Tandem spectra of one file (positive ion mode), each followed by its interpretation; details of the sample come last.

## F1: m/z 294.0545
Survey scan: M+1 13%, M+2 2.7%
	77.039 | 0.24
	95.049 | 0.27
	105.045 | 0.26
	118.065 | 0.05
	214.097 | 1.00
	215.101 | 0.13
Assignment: Ion C12H12N3O4S+, likely [M+H]+ of C12H11N3O4S; structure open. Confidence 0.85. Elutes at 475 s. Energy setting: 35.
Possible structures for C12H11N3O4S [M+H]+ (probability): (2-amino-5-phenyldiazenylphenyl) hydrogen sulfate, Nc1ccc(N=Nc2ccccc2)cc1OS(=O)(=O)O: 0.17; O=S(=O)(O)ONc1ccc(N=Nc2ccccc2)cc1 (in silico): 0.09; none of these: 0.74
Peak assignments: 77.039 C6H5+; 95.049 C6H7O+ (C6H5N3O3S lost); 105.045 C6H5N2+ (C6H7NO4S lost); 118.065 C8H8N+ (C4H4N2O4S lost); 214.097 C12H12N3O+ (SO3 lost)

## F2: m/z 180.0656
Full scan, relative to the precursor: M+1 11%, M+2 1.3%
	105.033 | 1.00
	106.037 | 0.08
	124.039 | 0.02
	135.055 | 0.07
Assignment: Ion formula C9H10NO3+; adduct and structure open. Confidence 1.00. Elutes at 475 s. Energy setting: 35.
Peak assignments: 105.033 C7H5O+ (C2H5NO2 lost)

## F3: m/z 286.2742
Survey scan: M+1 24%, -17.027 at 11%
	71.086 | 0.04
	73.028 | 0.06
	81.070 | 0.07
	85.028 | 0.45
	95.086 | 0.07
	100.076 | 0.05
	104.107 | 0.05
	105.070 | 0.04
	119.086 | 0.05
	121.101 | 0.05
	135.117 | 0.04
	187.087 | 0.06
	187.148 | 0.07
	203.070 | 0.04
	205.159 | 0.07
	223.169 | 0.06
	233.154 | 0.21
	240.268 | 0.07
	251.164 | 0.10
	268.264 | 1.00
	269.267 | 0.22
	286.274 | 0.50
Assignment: Ion formula C17H36NO2+; adduct and structure open. Confidence 0.97. Elutes at 475 s. Energy setting: 35.
Possible structures for C17H35NO2 [M+H]+ (probability): 3-hydroxy-N-methylhexadecanamide, CCCCCCCCCCCCCC(O)CC(=O)NC: 0.05; none of these: 0.95
Peak assignments: 71.086 C5H11+; 73.028 C3H5O2+; 81.070 C6H9+; 85.028 C4H5O2+; 95.086 C7H11+ (C10H25NO2 lost); 100.076 C5H10NO+ (C12H26O lost); 104.107 C5H14NO+ (C12H22O lost); 105.070 C8H9+ (C9H27NO2 lost); 119.086 C9H11+ (C8H25NO2 lost); 121.101 C9H13+ (C8H23NO2 lost); 135.117 C10H15+ (C7H21NO2 lost); 240.268 C16H34N+ (CH2O2 lost); 268.264 C17H34NO+ (H2O lost); 286.274 C17H36NO2+ (precursor)

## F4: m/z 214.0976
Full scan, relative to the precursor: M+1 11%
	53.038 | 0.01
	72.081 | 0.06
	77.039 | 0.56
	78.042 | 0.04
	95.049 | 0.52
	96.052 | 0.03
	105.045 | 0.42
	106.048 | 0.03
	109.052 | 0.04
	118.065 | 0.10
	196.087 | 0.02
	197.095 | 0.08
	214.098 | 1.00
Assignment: Ion formula C12H12N3O+; adduct and structure open. Confidence 1.00. Elutes at 476 s. Energy setting: 35.
Peak assignments: 77.039 C6H5+ (C6H7N3O lost); 95.049 C6H7O+ (C6H5N3 lost); 105.045 C6H5N2+ (C6H7NO lost); 118.065 C8H8N+ (C4H4N2O lost); 196.087 C12H10N3+ (H2O lost); 197.095 C12H11N3+•; 214.098 C12H12N3O+ (precursor)

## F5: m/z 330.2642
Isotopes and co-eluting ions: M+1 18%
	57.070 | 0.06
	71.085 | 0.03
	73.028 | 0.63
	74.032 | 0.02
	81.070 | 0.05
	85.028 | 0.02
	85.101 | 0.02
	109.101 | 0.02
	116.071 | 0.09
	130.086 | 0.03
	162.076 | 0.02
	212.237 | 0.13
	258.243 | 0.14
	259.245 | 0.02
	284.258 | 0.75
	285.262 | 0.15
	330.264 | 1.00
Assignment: Ion formula C18H36NO4+; adduct and structure open. Confidence 0.96. Elutes at 476 s. Energy setting: 35.
Peak assignments: 57.070 C4H9+; 73.028 C3H5O2+; 81.070 C6H9+; 116.071 C5H10NO2+; 212.237 C14H30N+ (C4H6O4 lost); 258.243 C15H32NO2+ (C3H4O2 lost); 284.258 C17H34NO2+ (CH2O2 lost); 330.264 C18H36NO4+ (precursor)

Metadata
MS platform: Thermo Orbitrap Exploris 480
Preparation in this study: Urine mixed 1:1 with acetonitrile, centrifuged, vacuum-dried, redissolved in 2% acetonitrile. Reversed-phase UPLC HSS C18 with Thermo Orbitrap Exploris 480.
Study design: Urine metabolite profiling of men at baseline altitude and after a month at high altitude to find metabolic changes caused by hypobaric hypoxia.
Run details: run type: pooled QC; chromatography: Reversed phase; ACQUITY UPLC HSS C18 (100 x 2.1mm,1.8um); material: Urine
Title: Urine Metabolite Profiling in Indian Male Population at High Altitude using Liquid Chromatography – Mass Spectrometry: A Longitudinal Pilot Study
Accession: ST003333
